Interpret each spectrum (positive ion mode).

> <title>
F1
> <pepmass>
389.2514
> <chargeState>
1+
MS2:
389.251, 1000 "C16H33N6O5+ (precursor)"
345.225, 48 "C14H29N6O4+"
277.171, 47
276.167, 832 "C10H22N5O4+"
258.157, 85 "C10H20N5O3+"
255.071, 54
254.068, 54
241.130, 158 "C10H17N4O3+"
232.141, 57 "C8H18N5O3+"
173.129, 43 "C8H17N2O2+"
136.076, 43
129.102, 113
120.081, 43
110.071, 48 "C5H8N3+"
Annotation: Ion C16H33N6O5+, likely [M+H]+ of C16H32N6O5; structure open. Class: Polypeptides. Estimated probability 0.97. Elutes at 115 s.

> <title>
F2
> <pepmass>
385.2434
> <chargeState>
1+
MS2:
272.161, 1000 "C12H22N3O4+"
215.139, 268 "C10H19N2O3+"
211.145, 622 "C11H19N2O2+"
197.129, 585 "C10H17N2O2+"
183.150, 546 "C10H19N2O+"
175.119, 233 "C6H15N4O2+"
171.113, 609 "C8H15N2O2+"
169.134, 386 "C9H17N2O+"
156.077, 197 "C6H10N3O2+"
143.118, 262 "C7H15N2O+"
129.102, 742
120.081, 198
116.071, 522 "C5H10NO2+"
110.072, 314 "C5H8N3+"
Annotation: Ion C18H33N4O5+, likely [M+H]+ of C18H32N4O5; structure open. Class: Polypeptides. Estimated probability 0.97. Elutes at 116 s.

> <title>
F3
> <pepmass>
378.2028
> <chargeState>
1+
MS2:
378.203, 114 "C19H28N3O5+ (precursor)"
279.134, 322 "C14H19N2O4+"
261.124, 161 "C14H17N2O3+"
233.129, 251 "C13H17N2O2+"
215.139, 1000 "C10H19N2O3+"
213.087, 79 "C9H13N2O4+"
201.124, 503 "C9H17N2O3+"
197.129, 75 "C10H17N2O2+"
169.134, 81 "C9H17N2O+"
150.059, 76
136.076, 226
129.102, 110
120.081, 100
110.071, 81 "C5H8N3+"
Annotation: Ion C19H28N3O5+, likely [M+H]+ of C19H27N3O5; structure open. Estimated probability 0.98. Elutes at 117 s.

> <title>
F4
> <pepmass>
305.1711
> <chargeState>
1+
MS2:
305.171, 113 "C13H25N2O6+ (precursor)"
287.160, 43 "C13H23N2O5+"
220.138, 56
219.134, 1000 "C9H19N2O4+"
187.108, 324 "C8H15N2O3+"
186.113, 66 "C9H16NO3+"
177.124, 54 "C7H17N2O3+"
169.097, 46 "C8H13N2O2+"
145.097, 414 "C6H13N2O2+"
142.086, 631 "C7H12NO2+"
141.102, 62 "C7H13N2O+"
114.091, 57 "C6H12NO+"
100.076, 203 "C5H10NO+"
Annotation: Ion C13H25N2O6+, likely [M+H]+ of C13H24N2O6; structure open. Class: Carboxylic acids and derivatives. Estimated probability 0.96. Elutes at 117 s.

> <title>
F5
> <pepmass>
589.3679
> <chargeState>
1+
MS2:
589.368, 1000 "C25H49N8O8+ (precursor)"
477.287, 57
476.284, 372 "C19H38N7O7+"
458.273, 39 "C19H36N7O6+"
372.225, 50 "C16H30N5O5+"
328.224, 40 "C16H30N3O4+"
271.177, 27 "C12H23N4O3+"
241.130, 54 "C10H17N4O3+"
229.155, 50 "C11H21N2O3+"
215.139, 20 "C10H19N2O3+"
201.124, 42 "C9H17N2O3+"
175.119, 20 "C6H15N4O2+"
173.129, 38 "C8H17N2O2+"
129.102, 66
Annotation: Ion C25H49N8O8+, likely [M+H]+ of C25H48N8O8; structure open. Estimated probability 0.95. Elutes at 116 s.

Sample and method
Organism: Rhodococcus sp. OK270
Acquired on: Q Exactive
Method: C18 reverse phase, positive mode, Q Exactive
Medium: R2A
Strain: Rhodococcus sp. OK270
Extract: methanol-water (1:1)
Material: culture supernatant
Title: Populus trees 153 microbial isolates
